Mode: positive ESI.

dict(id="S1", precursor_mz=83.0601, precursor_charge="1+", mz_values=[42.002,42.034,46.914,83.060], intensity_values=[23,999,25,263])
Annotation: Ion formula C4H7N2+; adduct and structure open. Elutes at 5.5 min. CE 50.
Fragment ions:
- 83.060 C4H7N2+ precursor
- 42.034 C2H4N+ (loss of C2H3N)

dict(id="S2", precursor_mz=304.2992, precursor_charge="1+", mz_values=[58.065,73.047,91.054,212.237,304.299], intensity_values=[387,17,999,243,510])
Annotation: [M]+ of C21H38N: Benzododecinium, CCCCCCCCCCCC[N+](C)(C)Cc1ccccc1, or an isomer much like it. Elutes at 5.5 min. CE 50.
Candidates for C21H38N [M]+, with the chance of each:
- Benzododecinium, CCCCCCCCCCCC[N+](C)(C)Cc1ccccc1, p=97%
- other, p=3%
Fragment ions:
- 304.299 C21H38N+ precursor
- 212.237 C14H30N+ (loss of C7H8)
- 91.054 C7H7+
- 58.065 C3H8N+

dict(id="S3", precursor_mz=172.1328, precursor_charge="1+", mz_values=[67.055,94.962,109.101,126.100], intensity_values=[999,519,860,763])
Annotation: Ion formula C9H18NO2+; adduct and structure open. Class: Carboxylic acids and derivatives. Elutes at 5.5 min. CE 50.
Fragment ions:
- 109.101 C8H13+ (loss of CH5NO2)
- 67.055 C5H7+ (loss of C4H11NO2)

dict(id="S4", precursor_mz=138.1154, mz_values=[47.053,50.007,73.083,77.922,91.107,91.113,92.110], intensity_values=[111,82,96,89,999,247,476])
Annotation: No annotation. Elutes at 5.5 min. CE 50.

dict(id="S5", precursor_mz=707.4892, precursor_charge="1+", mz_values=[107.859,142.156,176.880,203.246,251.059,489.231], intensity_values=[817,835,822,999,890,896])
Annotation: Unassigned. Elutes at 5.5 min. CE 50.

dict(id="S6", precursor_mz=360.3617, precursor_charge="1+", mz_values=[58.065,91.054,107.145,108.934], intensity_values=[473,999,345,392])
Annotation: Ion formula C25H46N+; adduct and structure open. Elutes at 5.5 min. CE 50.
Fragment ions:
- 91.054 C7H7+
- 58.065 C3H8N+

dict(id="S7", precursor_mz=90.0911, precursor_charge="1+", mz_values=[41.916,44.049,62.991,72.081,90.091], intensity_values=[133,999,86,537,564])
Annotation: Likely formula C4H11NO ([M+H]+, ion C4H12NO+). Elutes at 5.5 min. CE 50.
Candidates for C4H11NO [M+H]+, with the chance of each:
- Dimethylethanolamine, CN(C)CCO, p=41%
- other, p=59%
Fragment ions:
- 90.091 C4H12NO+ precursor
- 72.081 C4H10N+ (loss of H2O)
- 44.049 C2H6N+ (loss of C2H6O)

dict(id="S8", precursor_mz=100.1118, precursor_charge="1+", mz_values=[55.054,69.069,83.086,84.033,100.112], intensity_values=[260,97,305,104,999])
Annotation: Ion formula C6H14N+; adduct and structure open. Class: Organonitrogen compounds. Elutes at 5.6 min. CE 50.
Fragment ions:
- 100.112 C6H14N+ precursor
- 83.086 C6H11+ (loss of NH3)
- 55.054 C4H7+ (loss of C2H7N)

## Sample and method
Mass spectrometer: Thermo Orbitrap Exploris 240
Run type: blank
Dataset: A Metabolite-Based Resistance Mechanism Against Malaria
